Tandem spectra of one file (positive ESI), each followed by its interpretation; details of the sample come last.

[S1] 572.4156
95.086  15 C7H11+, 156.102  17 C8H14NO2+, 210.185  7 C13H24NO+, 238.180  11 C14H24NO2+, 284.222  23 C16H30NO3+, 294.206  7 C17H28NO3+, 312.217  14 C17H30NO4+, 444.347  11 C28H46NO3+, 462.358  9 C28H48NO4+, 500.371  8
518.384  24 C31H52NO5+ (loss of 3 H2O), 536.395  32 C31H54NO6+ (loss of 2 H2O), 554.406  100 C31H56NO7+ (loss of H2O), 572.416  100 C31H58NO8+ (precursor)
ID: Ion C31H58NO8+, likely [M+H]+ of C31H57NO8; structure open. Observed at 7.6 min.

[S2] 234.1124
100.040  17 C4H6NO2+, 105.070  6 C8H9+, 107.050  18 C7H7O+, 117.070  10 C9H9+, 133.065  5, 135.081  84 C9H11O+ (loss of C4H5NO2), 143.086  5 C11H11+ (loss of C2H5NO3), 145.065  16 C10H9O+ (loss of C3H7NO2), 145.101  19, 147.080  29 C10H11O+ (loss of C3H5NO2)
155.086  13 C12H11+ (loss of CH5NO3), 161.096  36 C11H13O+ (loss of C2H3NO2), 173.096  100 C12H13O+ (loss of CH3NO2), 234.112  76 C13H16NO3+ (precursor)
ID: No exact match. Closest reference: Metaxalone, Cc1cc(C)cc(OCC2CNC(=O)O2)c1 ([M+H]+ 222.1125), shifted by +12.0000 (+C). Likely C13H15NO3, observed as [M+H]+. Treat the relationship as a lead only. Observed at 8.1 min.

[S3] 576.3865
81.069  1, 93.069  1, 104.106  1, 133.100  1, 184.072  1, 232.167  3 C13H23NNaO+, 235.130  1, 293.172  18 C15H26NaO4+, 306.204  6 C16H29NNaO3+, 316.224  2
416.277  2, 419.275  6, 502.350  49 C28H49NNaO5+ (loss of C3H6O2), 576.388  100 C31H55NNaO7+ (precursor)
ID: Ion C31H55NNaO7+, likely [M+Na]+ of C31H55NO7; structure open. Observed at 8.4 min.
Chance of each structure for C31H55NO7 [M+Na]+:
CCC(=O)OC(CC(OC)C(C)CCC(OC(=O)C1CCCC1)C(C)C(OC)C(C)C=CN(C)C=O)C(C)C, p=0.06
CCC(=O)OC(CC(OC)C(C)CCC(OC(=O)C(C)C)C(C)C(OC)C(C)C=CN1CCCC1=O)C(C)C, p=0.04
other, p=0.90

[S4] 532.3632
93.070  2, 95.086  2, 113.096  9 C7H13O+, 119.086  3, 131.086  2, 141.091  4, 166.123  48 C10H16NO+, 171.117  2, 189.128  5 C13H17O+, 222.149  3
240.159  100 C13H22NO3+, 275.201  3, 514.355  2, 532.364  100 C31H50NO6+ (precursor)
ID: Best ion formula, uncertain: C31H50NO6+. Observed at 8.4 min.

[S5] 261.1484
91.055  27 C7H7+, 131.086  35 C10H11+, 145.101  29, 155.086  36 C12H11+, 159.117  30 C12H15+, 161.096  30 C11H13O+, 169.101  33 C13H13+ (loss of C3H8O3), 173.133  30 C13H17+ (loss of C3H4O3), 197.133  56 C15H17+ (loss of CH2O2 + H2O), 201.091  32 C13H13O2+ (loss of C3H8O)
201.127  41 C14H17O+ (loss of C2H4O2), 215.143  52 C15H19O+ (loss of CH2O2), 243.138  75 C16H19O2+ (loss of H2O), 261.148  100 C16H21O3+ (precursor)
ID: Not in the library, but it fragments like Damsin (C=C1C(=O)OC2C1CCC(C)C1CCC(=O)C12C) offset by +12.0000 = +C. Ion C16H21O3+, neutral C16H20O3. Treat the relationship as a lead only. Observed at 8.5 min.

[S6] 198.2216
81.071  1, 83.086  17 C6H11+, 85.102  1 C6H13+, 93.071  1, 97.102  11 C7H13+, 107.086  1, 111.117  2 C8H15+ (loss of C5H13N), 121.101  1, 136.120  1, 139.112  1
152.079  1, 180.110  1, 198.222  100 C13H28N+ (precursor)
ID: Composition C13H28N+; not identified further. Observed at 8.6 min.

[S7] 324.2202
81.070  16 C6H9+, 83.086  5 C6H11+, 95.086  20 C7H11+, 105.996  10 C2H4NO2S+, 109.102  13 C8H13+, 123.117  6 C9H15+, 124.007  71 C2H6NO3S+, 224.237  12 C15H30N+ (loss of H4O4S), 233.154  13, 271.169  5
289.179  14, 306.210  100 C15H32NO3S+ (loss of H2O), 307.190  12, 324.220  25 C15H34NO4S+ (precursor)
ID: Ion C15H34NO4S+, likely [M+H]+ of C15H33NO4S; structure open. Likely class: Organic sulfonic acids and derivatives. Observed at 8.9 min.
Chance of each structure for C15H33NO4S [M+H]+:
CCCCCCCCCCCCC(O)C(N)CS(=O)(=O)O (in silico), p=0.13
CC(C)CCCCCCCCCC(O)C(N)CS(=O)(=O)O (in silico), p=0.03
other, p=0.84

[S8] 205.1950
81.071  38 C6H9+, 93.070  37 C7H9+, 95.086  56 C7H11+, 107.086  66 C8H11+ (loss of C7H14), 109.102  58 C8H13+ (loss of C7H12), 121.101  100 C9H13+ (loss of C6H12), 123.117  30 C9H15+ (loss of C6H10), 135.117  47 C10H15+ (loss of C5H10), 145.101  59, 149.060  77
149.133  82 C11H17+ (loss of C4H8), 159.117  52, 187.112  38, 205.195  63 C15H25+ (precursor)
ID: Composition C15H25+; not identified further. Observed at 8.9 min.

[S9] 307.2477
95.086  42 C7H11+, 107.086  58 C8H11+, 115.112  89 C7H15O+, 117.091  65 C6H13O2+, 119.086  56 C9H11+, 133.101  40, 159.117  56 C12H15+, 173.154  100 C10H21O2+, 187.112  43, 229.122  86
247.132  77, 261.185  44, 271.169  50, 289.179  88
ID: Ion C16H35O5+, likely [M+H]+ of C16H34O5; structure open. Observed at 9.1 min.
Chance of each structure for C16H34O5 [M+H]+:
CCCCOCC(C)OCC(C)OCC(C)OCC(C)O, p=0.09
2-[2-[2-(2-butoxypropoxy)propoxy]propoxy]propan-1-ol, CCCCOC(C)COC(C)COC(C)COC(C)CO, p=0.04
other, p=0.87

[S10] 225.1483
81.071  24 C6H9+, 95.086  41 C7H11+, 107.086  39 C8H11+, 109.102  45 C8H13+, 119.086  33 C9H11+, 121.102  33 C9H13+, 123.081  25 C8H11O+, 123.117  21 C9H15+, 147.117  31 C11H15+ (loss of C2H6O3), 149.133  64
165.127  22 C11H17O+ (loss of C2H4O2), 189.127  25 C13H17O+ (loss of 2 H2O), 207.138  50 C13H19O2+ (loss of H2O), 225.149  100 C13H21O3+ (precursor)
ID: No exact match. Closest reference: Walleminone, C=C1CC(O)C(O)C(C)C(=O)CC2C1CC2(C)C ([M+H]+ 253.1798), shifted by -28.0313 (-C2H4). Likely C13H20O3, observed as [M+H]+. The scaffold is a hypothesis. Observed at 9.4 min.

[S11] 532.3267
81.071  7 C6H9+, 97.065  35 C6H9O+, 107.086  6 C8H11+, 119.086  6 C9H11+, 121.101  6 C9H13+, 136.076  19 C8H10NO+, 149.096  6 C10H13O+, 154.086  38 C8H12NO2+, 211.112  6 C15H15O+, 268.153  6
327.195  9, 496.304  6, 514.317  78 C30H44NO6+ (loss of H2O), 532.327  100 C30H46NO7+ (precursor)
ID: Ion C30H46NO7+, likely [M+H]+ of C30H45NO7; structure open. Observed at 9.5 min.

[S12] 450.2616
81.071  24 C6H9+, 93.070  16 C7H9+, 95.086  23 C7H11+, 107.086  16 C8H11+, 109.102  16 C8H13+, 119.086  11 C9H11+, 121.102  13 C9H13+, 133.102  12, 135.117  12 C10H15+, 309.242  100 C19H33O3+
378.301  10, 414.255  14, 415.202  11, 415.248  11
ID: [M+H]+ of LPE 16:2, C21H40NO7P (rule-based lipid annotation). The chain is known only by its carbons and double bonds. Observed at 9.5 min.

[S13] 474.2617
79.055  31 C6H7+, 81.071  36 C6H9+, 91.055  39 C7H7+, 93.071  55 C7H9+, 95.086  39 C7H11+, 105.070  55 C8H9+, 107.086  39 C8H11+, 109.102  31 C8H13+, 119.086  51 C9H11+, 131.086  36 C10H11+
133.101  46, 145.101  38, 171.117  28 C13H15+, 333.243  100 C21H33O3+
ID: Composition C23H41NO7P+; not identified further. Likely class: Glycerophospholipids. Observed at 9.5 min.

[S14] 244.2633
83.086  11 C6H11+, 85.102  1, 97.102  8 C7H13+, 111.117  2, 226.253  100 C15H32N+ (loss of H2O), 244.263  14 C15H34NO+ (precursor)
ID: Composition C15H34NO+; not identified further. Observed at 9.6 min.

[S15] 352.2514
81.070  17 C6H9+, 83.086  8 C6H11+, 91.055  6 C7H7+, 95.086  22 C7H11+, 105.996  10 C2H4NO2S+, 109.102  15 C8H13+, 123.117  7 C9H15+, 124.006  68 C2H6NO3S+, 159.117  6 C12H15+, 252.268  14 C17H34N+ (loss of H4O4S)
317.211  13, 334.241  100 C17H36NO3S+ (loss of H2O), 335.218  8, 352.252  26 C17H38NO4S+ (precursor)
ID: Ion C17H38NO4S+, likely [M+H]+ of C17H37NO4S; structure open. Likely class: Organic sulfonic acids and derivatives. Observed at 9.8 min.
Chance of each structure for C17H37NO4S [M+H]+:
Capnine, CC(C)CCCCCCCCCCCC(O)C(N)CS(=O)(=O)O, p=0.30
CCCCCCCCCCCCCCC(O)C(N)CS(=O)(=O)O (in silico), p=0.08
other, p=0.62

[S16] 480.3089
81.071  7 C6H9+, 83.086  5 C6H11+, 90.092  15 C4H12NO+, 93.070  4 C7H9+, 95.086  8 C7H11+, 98.097  5 C6H12N+, 107.086  4, 109.102  4, 121.101  6 C9H13+, 135.117  4
170.058  21 C4H13NO4P+, 311.258  100 C19H35O3+, 462.299  8 C23H45NO6P+ (loss of H2O), 480.307  8 C23H47NO7P+ (precursor)
ID: Ion C23H47NO7P+, likely [M+H]+ of C23H46NO7P; structure open. Likely class: Glycerophospholipids. Observed at 9.9 min.
Chance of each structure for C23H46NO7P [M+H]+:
CCCCCCC=CCCCCCCCC(=O)OCC(O)COP(=O)(O)OCCN(C)C (in silico), p=0.13
other, p=0.87

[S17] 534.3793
81.071  12 C6H9+, 86.097  14 C5H12N+, 95.086  13 C7H11+, 104.107  18 C5H14NO+, 105.070  11 C8H9+, 107.086  12 C8H11+, 121.102  10 C9H13+, 147.117  30 C11H15+, 165.128  21 C11H17O+, 184.073  100 C9H12O4+•
415.284  11 C26H39O4+, 433.295  21 C26H41O5+, 516.369  11 C31H50NO5+ (loss of H2O), 534.381  93 C31H52NO6+ (precursor)
ID: Level 4: C31H52NO6+. Observed at 9.9 min.

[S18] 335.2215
81.071  12 C6H9+, 93.070  13 C7H9+, 95.086  14 C7H11+, 107.086  14 C8H11+, 109.102  10 C8H13+, 135.117  30 C10H15+, 149.096  17 C10H13O+, 153.128  12, 163.075  81 C10H11O2+, 175.112  21 C12H15O+
217.143  12, 289.216  13 C19H29O2+ (loss of CH2O2), 317.211  100 C20H29O3+ (loss of H2O), 335.221  16 C20H31O4+ (precursor)
ID: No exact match. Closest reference: FA 18:2;O3 ([M+H-2H2O]+ 293.2111), shifted by +42.0106 (+C2H2O). Ion formula C20H31O4+. The formula is firmer than the structure. Observed at 10.4 min.

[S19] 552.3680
80.050  17 C5H6N+, 82.066  24 C5H8N+, 91.055  5 C7H7+, 97.065  33 C6H9O+, 131.086  7 C10H11+, 132.081  5 C9H10N+, 133.089  5, 145.101  6, 149.096  5 C10H13O+, 174.128  20 C12H16N+
184.074  6 C9H12O4+•, 194.118  6 C11H16NO2+, 534.359  30 C34H48NO4+ (loss of H2O), 552.370  100 C34H50NO5+ (precursor)
ID: Composition C34H50NO5+; not identified further. Observed at 10.6 min.

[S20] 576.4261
81.071  54 C6H9+, 84.045  97 C4H6NO+, 85.029  39 C4H5O2+, 95.086  61 C7H11+, 102.055  55 C4H8NO2+, 109.102  39 C8H13+, 135.117  32 C10H15+, 145.101  47, 157.101  36 C12H13+, 159.117  100 C12H15+
173.133  39 C13H17+, 379.336  31 C28H43+, 439.358  53 C30H47O2+, 522.395  30 C34H52NO3+ (loss of 3 H2O)
ID: Composition C34H58NO6+; not identified further. Observed at 10.6 min.

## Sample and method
Source given for the study: environmental samples
Mass spectrometer: Q Exactive
Preparation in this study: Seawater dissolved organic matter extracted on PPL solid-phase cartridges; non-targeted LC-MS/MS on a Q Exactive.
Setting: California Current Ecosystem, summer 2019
Extract: PPL solid-phase extraction
Material: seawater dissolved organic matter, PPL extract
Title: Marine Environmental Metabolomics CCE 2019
